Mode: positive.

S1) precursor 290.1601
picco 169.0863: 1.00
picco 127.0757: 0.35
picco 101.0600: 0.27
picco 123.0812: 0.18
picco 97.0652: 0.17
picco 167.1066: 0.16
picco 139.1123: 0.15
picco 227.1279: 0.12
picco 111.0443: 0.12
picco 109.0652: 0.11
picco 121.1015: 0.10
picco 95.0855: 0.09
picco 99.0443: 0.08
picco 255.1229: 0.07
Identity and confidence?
C13H24NO6+; most likely C13H20O6 as [M+NH4]+. No structure assigned. (p = 0.92). tR 302 s.

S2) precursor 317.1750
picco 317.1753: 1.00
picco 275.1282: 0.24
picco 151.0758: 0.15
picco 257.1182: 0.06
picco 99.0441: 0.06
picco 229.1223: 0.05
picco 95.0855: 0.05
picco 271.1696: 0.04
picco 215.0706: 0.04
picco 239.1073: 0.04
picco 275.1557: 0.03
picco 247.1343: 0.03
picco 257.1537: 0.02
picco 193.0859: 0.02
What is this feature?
Composition C19H25O4+; not identified further. (p = 1.00). tR 327 s.

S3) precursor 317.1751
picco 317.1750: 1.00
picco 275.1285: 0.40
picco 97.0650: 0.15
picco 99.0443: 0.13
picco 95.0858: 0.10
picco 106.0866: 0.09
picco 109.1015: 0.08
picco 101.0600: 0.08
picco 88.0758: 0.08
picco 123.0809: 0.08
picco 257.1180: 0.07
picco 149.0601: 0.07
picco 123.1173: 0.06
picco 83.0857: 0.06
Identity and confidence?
C19H25O4+; most likely C19H24O4 as [M+H]+. No structure assigned. (p = 0.93). tR 314 s.

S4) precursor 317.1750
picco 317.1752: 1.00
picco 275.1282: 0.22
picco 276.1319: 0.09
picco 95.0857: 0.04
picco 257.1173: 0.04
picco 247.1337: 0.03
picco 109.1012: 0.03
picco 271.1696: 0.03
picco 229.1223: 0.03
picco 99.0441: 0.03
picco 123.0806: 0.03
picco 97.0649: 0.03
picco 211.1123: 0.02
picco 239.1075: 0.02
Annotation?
C19H25O4+; most likely C19H24O4 as [M+H]+. No structure assigned. (p = 0.96). tR 312 s.

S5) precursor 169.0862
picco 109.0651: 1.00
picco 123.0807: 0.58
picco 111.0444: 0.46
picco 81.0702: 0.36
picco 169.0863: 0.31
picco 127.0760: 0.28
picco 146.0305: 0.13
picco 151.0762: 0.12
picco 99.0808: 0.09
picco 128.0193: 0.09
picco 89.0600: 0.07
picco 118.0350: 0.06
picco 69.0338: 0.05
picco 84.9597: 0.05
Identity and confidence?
Assigned ions: 111.0444 C6H7O2+, 109.0651 C7H9O+. C9H13O3+; most likely C9H12O3 as [M+H]+. No structure assigned. (p = 0.95). tR 341 s.
Ranked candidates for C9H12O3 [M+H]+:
  3-methyl-2-(3-oxobutyl)-2H-furan-5-one, CC(=O)CCC1OC(=O)C=C1C, p=40%
  3,5-dimethyl-5-(2-oxopropyl)furan-2-one, CC(=O)CC1(C)C=C(C)C(=O)O1, p=10%
  CC(=O)CCC1=C(C)COC1=O (in silico), p=5%
  something else, p=45%

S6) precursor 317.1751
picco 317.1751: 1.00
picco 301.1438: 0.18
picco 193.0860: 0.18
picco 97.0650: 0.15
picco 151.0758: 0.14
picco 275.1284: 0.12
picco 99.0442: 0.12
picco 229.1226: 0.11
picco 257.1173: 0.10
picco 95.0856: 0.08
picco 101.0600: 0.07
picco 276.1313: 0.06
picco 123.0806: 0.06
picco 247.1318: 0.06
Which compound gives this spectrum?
C19H25O4+; most likely C19H24O4 as [M+H]+. No structure assigned. (p = 0.93). tR 306 s.

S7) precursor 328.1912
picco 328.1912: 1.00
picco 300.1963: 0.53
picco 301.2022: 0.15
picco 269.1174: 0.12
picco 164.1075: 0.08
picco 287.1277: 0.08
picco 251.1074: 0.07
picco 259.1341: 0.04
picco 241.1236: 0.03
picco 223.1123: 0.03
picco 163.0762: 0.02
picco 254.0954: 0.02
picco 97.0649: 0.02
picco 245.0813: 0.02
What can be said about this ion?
Composition C20H26NO3+; not identified further. (p = 0.99). tR 318 s.

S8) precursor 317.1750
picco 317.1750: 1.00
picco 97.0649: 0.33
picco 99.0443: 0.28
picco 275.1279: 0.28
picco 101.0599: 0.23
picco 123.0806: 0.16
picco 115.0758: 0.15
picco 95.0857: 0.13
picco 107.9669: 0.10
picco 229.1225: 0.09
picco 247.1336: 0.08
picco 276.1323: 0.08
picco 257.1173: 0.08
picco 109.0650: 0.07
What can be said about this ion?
Composition C19H25O4+; not identified further. (p = 0.97). tR 328 s.

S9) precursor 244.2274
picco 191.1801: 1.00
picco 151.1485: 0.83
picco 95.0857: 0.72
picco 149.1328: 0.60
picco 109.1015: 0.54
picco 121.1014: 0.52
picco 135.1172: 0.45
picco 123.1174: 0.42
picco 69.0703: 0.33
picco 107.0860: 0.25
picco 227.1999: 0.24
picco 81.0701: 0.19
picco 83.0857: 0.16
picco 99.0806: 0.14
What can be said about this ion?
Composition C14H30NO2+; not identified further. (p = 1.00). tR 306 s.

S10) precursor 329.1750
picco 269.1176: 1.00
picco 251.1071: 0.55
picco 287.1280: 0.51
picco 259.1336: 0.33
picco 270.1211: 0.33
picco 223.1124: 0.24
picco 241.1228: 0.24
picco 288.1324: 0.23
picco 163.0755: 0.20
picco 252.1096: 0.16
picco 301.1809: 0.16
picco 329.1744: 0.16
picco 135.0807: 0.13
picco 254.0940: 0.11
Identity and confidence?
Composition C20H25O4+; not identified further. (p = 1.00). tR 320 s.

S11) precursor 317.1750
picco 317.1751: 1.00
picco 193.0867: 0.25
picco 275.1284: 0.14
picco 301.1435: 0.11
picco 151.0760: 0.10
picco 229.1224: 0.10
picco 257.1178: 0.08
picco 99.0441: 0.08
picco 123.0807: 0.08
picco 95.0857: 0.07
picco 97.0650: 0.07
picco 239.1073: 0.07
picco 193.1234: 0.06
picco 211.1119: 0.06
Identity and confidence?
C19H25O4+; most likely C19H24O4 as [M+H]+. No structure assigned. (p = 0.94). tR 306 s.

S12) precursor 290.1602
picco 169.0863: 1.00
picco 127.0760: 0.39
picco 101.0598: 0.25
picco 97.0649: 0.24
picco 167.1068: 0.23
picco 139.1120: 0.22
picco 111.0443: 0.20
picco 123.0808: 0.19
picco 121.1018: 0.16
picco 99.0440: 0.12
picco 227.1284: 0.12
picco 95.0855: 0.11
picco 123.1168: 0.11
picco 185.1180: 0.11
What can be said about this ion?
C13H24NO6+; most likely C13H20O6 as [M+NH4]+. No structure assigned. (p = 0.93). tR 322 s.

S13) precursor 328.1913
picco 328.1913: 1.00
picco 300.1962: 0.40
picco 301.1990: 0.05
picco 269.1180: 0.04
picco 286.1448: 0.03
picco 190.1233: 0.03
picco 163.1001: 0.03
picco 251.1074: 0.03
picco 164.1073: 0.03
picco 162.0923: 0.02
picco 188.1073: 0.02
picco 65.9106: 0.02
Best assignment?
Fragment formulas: 300.1962 C19H26NO2+, 286.1448 C17H20NO3+, 269.1180 C17H17O3+, 251.1074 C17H15O2+, 190.1233 C12H16NO+, 164.1073 C10H14NO+. Composition C20H26NO3+; not identified further. (p = 0.99). tR 315 s.

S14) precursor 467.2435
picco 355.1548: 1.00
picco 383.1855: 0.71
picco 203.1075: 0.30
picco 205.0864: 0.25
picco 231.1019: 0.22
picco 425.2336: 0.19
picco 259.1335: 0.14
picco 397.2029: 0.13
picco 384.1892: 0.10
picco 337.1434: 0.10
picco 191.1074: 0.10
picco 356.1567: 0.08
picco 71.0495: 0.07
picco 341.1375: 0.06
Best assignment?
Assigned ions: 425.2336 C26H33O5+, 383.1855 C23H27O5+, 355.1548 C21H23O5+, 231.1019 C14H15O3+, 205.0864 C12H13O3+, 203.1075 C13H15O2+. Composition C28H35O6+; not identified further. (p = 0.91). tR 333 s.

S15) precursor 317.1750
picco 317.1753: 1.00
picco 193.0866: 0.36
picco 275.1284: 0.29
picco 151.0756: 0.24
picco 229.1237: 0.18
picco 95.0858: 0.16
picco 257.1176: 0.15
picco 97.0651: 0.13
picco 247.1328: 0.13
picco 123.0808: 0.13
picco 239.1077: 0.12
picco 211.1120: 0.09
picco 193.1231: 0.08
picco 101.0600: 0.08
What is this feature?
C19H25O4+; most likely C19H24O4 as [M+H]+. No structure assigned. (p = 0.96). tR 320 s.

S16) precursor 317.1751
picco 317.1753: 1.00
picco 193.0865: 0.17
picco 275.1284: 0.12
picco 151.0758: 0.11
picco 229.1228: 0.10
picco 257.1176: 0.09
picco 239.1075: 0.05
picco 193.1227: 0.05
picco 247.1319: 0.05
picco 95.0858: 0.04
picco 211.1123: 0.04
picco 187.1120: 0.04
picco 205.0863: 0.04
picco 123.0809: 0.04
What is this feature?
Fragment formulas: 275.1284 C16H19O4+, 193.0865 C11H13O3+, 151.0758 C9H11O2+. Composition C19H25O4+; not identified further. (p = 1.00). tR 304 s.

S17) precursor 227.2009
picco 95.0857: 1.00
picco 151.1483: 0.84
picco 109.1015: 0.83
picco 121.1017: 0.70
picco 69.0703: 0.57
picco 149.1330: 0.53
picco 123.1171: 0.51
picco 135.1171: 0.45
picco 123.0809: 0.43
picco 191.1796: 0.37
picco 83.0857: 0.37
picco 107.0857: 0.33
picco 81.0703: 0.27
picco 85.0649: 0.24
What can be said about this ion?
Assigned ions: 151.1483 C11H19+, 109.1015 C8H13+, 95.0857 C7H11+. C14H27O2+; most likely C14H26O2 as [M+H]+. No structure assigned. (p = 0.95). tR 303 s.

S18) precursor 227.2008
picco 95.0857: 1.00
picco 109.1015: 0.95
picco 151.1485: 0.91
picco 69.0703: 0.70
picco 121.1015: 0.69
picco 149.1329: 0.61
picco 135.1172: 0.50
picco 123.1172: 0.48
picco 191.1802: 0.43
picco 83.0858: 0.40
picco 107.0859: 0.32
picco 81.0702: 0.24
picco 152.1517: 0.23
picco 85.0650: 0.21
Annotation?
Composition C14H27O2+; not identified further. (p = 1.00). tR 306 s.

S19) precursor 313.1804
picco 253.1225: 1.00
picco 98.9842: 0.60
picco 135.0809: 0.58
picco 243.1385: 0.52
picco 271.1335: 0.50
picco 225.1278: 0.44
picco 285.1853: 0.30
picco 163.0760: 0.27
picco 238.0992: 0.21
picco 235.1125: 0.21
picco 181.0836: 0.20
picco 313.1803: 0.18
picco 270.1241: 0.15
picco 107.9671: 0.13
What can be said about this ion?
C20H25O3+; most likely C20H24O3 as [M+H]+. No structure assigned. (p = 0.93). tR 339 s.

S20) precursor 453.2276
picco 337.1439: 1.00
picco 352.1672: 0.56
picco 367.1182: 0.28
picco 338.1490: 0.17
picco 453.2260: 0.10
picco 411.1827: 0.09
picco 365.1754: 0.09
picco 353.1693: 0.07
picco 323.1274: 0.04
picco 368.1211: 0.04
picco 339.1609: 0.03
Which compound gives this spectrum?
Fragment formulas: 411.1827 C24H27O6+, 367.1182 C21H19O6+, 337.1439 C21H21O4+. Composition C27H33O6+; not identified further. (p = 0.96). tR 345 s.

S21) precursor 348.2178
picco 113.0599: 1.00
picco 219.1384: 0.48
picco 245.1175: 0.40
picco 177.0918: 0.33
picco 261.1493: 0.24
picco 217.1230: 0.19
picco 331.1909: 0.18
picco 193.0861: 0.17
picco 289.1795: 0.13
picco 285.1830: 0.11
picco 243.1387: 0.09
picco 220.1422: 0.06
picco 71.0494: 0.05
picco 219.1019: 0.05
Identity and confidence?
Peaks explained: 219.1384 C14H19O2+, 113.0599 C6H9O2+. C20H30NO4+; most likely C20H26O4 as [M+NH4]+. No structure assigned. (p = 0.97). tR 324 s.

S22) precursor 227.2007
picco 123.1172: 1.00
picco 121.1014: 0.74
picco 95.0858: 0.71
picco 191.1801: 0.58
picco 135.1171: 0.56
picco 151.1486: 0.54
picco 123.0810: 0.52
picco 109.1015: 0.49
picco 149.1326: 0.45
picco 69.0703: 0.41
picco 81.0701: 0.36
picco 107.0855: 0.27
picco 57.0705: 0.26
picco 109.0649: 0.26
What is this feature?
Main product ions: 191.1801 C14H23+, 123.1172 C9H15+, 121.1014 C9H13+, 95.0858 C7H11+. C14H27O2+; most likely C14H26O2 as [M+H]+. No structure assigned. (p = 0.93). tR 319 s.

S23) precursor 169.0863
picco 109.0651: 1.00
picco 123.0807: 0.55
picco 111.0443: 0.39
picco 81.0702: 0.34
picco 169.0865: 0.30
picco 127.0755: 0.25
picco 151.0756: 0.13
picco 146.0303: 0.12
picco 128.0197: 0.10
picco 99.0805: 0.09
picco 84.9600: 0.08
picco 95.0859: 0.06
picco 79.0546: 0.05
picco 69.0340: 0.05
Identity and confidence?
Composition C9H13O3+; not identified further. (p = 1.00). tR 307 s.

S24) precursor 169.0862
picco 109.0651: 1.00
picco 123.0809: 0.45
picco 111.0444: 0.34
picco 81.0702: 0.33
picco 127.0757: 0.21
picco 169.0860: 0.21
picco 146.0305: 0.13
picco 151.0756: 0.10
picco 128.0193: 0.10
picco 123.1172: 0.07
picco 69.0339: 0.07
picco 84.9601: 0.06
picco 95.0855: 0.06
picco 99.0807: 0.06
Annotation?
Composition C9H13O3+; not identified further. (p = 1.00). tR 313 s.

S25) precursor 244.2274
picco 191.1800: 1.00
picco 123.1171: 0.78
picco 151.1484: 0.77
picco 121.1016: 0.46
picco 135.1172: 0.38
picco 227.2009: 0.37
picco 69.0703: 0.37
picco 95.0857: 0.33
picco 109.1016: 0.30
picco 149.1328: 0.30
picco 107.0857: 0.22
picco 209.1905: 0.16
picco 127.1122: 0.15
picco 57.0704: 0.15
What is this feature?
Composition C14H30NO2+; not identified further. (p = 1.00). tR 312 s.

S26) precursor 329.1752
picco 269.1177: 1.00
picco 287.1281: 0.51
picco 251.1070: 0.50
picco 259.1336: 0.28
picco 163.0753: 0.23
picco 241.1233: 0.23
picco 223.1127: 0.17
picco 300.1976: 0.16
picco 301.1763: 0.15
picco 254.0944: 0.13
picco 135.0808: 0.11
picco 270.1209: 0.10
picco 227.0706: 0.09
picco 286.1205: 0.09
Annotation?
Fragment formulas: 287.1281 C17H19O4+, 269.1177 C17H17O3+, 259.1336 C16H19O3+, 251.1070 C17H15O2+, 241.1233 C16H17O2+, 163.0753 C10H11O2+. Composition C20H25O4+; not identified further. (p = 1.00). tR 318 s.

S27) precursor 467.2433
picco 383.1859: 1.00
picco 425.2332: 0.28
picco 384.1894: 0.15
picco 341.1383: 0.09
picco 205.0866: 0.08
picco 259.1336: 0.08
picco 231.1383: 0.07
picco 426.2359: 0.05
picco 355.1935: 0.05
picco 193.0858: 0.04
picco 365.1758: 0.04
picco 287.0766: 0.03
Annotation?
Ion formula probably C28H35O6+. (p = 0.84). tR 328 s.

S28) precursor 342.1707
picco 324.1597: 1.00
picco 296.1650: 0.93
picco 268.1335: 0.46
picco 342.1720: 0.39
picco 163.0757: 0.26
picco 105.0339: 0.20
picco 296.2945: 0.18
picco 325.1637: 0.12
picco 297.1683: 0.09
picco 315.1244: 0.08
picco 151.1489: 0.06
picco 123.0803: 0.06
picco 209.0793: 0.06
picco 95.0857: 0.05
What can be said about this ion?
Composition C20H24NO4+; not identified further. (p = 1.00). tR 339 s.

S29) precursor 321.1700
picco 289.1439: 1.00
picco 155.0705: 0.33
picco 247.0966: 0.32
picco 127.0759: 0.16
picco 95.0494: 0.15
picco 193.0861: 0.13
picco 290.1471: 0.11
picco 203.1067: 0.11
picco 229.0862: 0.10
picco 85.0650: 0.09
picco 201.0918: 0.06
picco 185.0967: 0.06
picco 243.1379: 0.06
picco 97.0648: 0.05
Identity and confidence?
Fragment formulas: 289.1439 C17H21O4+, 247.0966 C14H15O4+, 155.0705 C8H11O3+. C18H25O5+; most likely C18H24O5 as [M+H]+. No structure assigned. (p = 0.96). tR 302 s.

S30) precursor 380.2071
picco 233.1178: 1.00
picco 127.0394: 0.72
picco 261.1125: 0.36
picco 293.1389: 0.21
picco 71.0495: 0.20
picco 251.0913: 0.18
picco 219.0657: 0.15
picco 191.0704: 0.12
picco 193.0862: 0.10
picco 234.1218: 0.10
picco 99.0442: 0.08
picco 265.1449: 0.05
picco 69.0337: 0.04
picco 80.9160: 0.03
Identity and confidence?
Ion formula probably C20H30NO6+. (p = 0.89). tR 326 s.

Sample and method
Organism or sample type: Homo sapiens
MS platform: Q Exactive
Material: tooth crown (enamel and dentin)
Method: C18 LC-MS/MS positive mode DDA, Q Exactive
Treatment: peroxymonosulfate bleaching
Study: phase 3 300 human teeth samples
